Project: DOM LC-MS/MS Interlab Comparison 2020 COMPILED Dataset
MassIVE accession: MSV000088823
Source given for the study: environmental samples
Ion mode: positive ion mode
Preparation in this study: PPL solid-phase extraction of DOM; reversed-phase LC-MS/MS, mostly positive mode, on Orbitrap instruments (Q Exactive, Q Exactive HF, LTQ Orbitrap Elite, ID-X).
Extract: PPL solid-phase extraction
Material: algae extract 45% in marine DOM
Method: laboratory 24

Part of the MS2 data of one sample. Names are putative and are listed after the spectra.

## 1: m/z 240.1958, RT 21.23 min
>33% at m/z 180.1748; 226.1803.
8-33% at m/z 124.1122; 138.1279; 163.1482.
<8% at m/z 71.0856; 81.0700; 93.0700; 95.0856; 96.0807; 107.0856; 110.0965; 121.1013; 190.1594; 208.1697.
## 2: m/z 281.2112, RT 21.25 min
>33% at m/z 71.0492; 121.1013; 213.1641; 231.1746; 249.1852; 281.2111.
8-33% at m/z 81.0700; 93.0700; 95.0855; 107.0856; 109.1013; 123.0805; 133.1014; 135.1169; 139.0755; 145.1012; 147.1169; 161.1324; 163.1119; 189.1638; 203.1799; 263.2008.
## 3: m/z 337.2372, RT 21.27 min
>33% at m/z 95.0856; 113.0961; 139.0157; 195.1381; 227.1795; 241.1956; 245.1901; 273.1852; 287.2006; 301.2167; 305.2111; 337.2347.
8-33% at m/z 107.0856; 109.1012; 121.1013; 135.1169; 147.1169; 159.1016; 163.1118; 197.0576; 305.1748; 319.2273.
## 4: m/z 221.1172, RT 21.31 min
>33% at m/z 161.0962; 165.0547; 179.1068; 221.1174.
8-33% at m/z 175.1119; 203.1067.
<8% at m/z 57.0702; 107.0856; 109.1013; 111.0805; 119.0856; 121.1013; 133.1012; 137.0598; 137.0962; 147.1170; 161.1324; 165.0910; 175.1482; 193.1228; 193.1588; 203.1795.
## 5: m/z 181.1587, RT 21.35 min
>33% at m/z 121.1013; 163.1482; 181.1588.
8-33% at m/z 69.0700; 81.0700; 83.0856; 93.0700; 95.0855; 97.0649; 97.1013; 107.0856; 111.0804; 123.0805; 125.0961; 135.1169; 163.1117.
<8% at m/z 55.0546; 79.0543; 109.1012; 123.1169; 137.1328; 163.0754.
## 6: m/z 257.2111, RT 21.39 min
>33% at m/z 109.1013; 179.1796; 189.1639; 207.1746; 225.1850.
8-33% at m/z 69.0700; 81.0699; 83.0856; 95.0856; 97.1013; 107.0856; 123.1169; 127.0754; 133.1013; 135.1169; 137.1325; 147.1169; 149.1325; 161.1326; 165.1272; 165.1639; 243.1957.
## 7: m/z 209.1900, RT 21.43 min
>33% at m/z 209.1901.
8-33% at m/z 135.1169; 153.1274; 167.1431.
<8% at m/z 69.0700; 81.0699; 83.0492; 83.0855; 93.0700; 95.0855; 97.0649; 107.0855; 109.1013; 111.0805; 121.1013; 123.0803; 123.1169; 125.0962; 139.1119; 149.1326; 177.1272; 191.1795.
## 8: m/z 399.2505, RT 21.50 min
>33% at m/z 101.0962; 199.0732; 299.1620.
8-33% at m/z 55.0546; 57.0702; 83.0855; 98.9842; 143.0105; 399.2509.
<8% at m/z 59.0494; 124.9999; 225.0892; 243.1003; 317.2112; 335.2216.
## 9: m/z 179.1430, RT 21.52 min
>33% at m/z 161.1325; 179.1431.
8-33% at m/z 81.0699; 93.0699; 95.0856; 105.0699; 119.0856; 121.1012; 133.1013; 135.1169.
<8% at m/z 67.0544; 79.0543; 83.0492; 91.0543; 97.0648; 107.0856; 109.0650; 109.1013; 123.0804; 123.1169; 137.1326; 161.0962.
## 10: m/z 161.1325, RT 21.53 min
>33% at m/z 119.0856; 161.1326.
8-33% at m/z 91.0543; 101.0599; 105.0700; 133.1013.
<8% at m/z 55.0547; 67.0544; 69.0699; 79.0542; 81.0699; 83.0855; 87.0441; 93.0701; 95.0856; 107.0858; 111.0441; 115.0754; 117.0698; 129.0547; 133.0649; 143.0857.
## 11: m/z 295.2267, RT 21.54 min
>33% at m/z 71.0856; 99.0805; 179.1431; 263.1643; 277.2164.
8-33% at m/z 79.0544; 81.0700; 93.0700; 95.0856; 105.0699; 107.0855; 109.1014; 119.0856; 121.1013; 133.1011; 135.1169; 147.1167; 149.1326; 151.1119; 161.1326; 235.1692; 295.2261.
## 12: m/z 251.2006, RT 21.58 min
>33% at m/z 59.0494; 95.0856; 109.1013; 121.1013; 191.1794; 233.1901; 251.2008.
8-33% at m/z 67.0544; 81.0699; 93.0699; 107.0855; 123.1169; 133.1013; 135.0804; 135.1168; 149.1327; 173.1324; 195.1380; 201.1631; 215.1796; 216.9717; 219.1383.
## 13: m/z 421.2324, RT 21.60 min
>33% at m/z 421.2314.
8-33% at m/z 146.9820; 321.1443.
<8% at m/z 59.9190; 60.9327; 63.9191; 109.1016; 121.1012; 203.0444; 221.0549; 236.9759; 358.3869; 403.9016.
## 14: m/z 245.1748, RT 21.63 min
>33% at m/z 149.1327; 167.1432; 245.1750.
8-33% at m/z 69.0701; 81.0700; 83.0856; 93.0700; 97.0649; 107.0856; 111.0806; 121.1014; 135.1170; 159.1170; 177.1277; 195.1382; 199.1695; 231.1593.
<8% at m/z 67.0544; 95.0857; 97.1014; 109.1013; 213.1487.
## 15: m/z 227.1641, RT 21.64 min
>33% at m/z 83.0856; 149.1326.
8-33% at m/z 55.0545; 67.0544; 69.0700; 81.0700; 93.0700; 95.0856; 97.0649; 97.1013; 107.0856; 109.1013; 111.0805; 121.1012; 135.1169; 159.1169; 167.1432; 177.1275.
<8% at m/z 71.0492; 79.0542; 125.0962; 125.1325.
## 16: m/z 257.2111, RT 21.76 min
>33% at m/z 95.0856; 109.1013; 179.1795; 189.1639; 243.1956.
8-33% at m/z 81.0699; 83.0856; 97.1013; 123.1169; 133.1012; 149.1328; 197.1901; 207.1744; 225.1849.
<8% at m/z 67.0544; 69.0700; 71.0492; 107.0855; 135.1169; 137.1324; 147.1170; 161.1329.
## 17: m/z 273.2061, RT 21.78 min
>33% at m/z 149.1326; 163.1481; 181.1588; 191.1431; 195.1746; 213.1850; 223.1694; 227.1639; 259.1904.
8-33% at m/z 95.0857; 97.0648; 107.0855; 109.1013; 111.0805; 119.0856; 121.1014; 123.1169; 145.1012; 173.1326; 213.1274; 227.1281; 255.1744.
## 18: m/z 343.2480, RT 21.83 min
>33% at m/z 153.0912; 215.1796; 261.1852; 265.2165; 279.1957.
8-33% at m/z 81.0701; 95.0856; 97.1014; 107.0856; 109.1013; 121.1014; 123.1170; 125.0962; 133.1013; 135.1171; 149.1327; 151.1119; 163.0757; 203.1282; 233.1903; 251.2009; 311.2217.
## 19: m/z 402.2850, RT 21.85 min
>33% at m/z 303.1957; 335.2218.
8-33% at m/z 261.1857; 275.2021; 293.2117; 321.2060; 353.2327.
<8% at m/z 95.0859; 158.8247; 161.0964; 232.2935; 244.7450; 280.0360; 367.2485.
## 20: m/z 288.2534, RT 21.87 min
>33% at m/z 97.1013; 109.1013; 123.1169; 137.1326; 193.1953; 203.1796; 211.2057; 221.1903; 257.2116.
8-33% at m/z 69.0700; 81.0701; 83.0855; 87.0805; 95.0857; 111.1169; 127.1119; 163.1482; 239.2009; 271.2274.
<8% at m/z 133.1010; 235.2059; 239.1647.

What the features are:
1 (240.1958): The ion is C14H26NO2+.
2 (281.2112): The ion is C17H29O3+.
3 (337.2372): The ion is C20H33O4+.
4 (221.1172): The ion is C13H17O3+.
5 (181.1587): The ion is C12H21O+.
6 (257.2111): C15H29O3+; most likely C15H28O3 as [M+H]+. No structure assigned.
7 (209.1900): The ion is C14H25O+.
8 (399.2505): [M+H]+ of C18H39O7P: Tri(butoxyethyl)phosphate, CCCCOCCOP(=O)(OCCOCCCC)OCCOCCCC.
Possible structures for C18H39O7P [M+H]+ (probability): Tri(butoxyethyl)phosphate, CCCCOCCOP(=O)(OCCOCCCC)OCCOCCCC, p=0.97; other, p=0.03
9 (179.1430): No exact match. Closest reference: 10-Hydroxydecanoic acid, O=C(O)CCCCCCCCCO ([M+H-2H2O]+ 153.1274), shifted by +26.0157 (+C2H2). Ion formula C12H19O+. Likely change: C2H2 more (two carbons and a double bond). The formula is firmer than the structure. Possibly an in-source product of 11.
10 (161.1325): The ion is C12H17+.
11 (295.2267): The ion is C18H31O3+.
12 (251.2006): C16H27O2+; most likely C16H26O2 as [M+H]+. No structure assigned.
13 (421.2324): C18H39NaO7P+; most likely C18H39O7P as [M+Na]+. No structure assigned.
Possible structures for C18H39O7P [M+Na]+ (probability): Tri(butoxyethyl)phosphate, CCCCOCCOP(=O)(OCCOCCCC)OCCOCCCC, p=0.17; other, p=0.83
14 (245.1748): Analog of Dodecanedioic acid (O=C(O)CCCCCCCCCCC(=O)O); mass difference +14.0157, +CH2. Likely C13H24O4, observed as [M+H]+. Reads as one more CH2 (methylated form or homolog).
15 (227.1641): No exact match. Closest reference: Dodecanedioic acid, O=C(O)CCCCCCCCCCC(=O)O ([M+H-H2O]+ 213.1485), shifted by +14.0157 (+CH2). That gives C13H23O3+. Probably one more CH2 (methylated form or homolog); the site is not known. Treat the relationship as a lead only.
16 (257.2111): The ion is C15H29O3+.
17 (273.2061): C15H29O4+; most likely C15H28O4 as [M+H]+. No structure assigned.
18 (343.2480): The ion is C19H35O5+. Likely class: Fatty Acyls.
19 (402.2850): C21H40NO6+; most likely C21H36O6 as [M+NH4]+. No structure assigned.
20 (288.2534): The ion is C16H34NO3+.
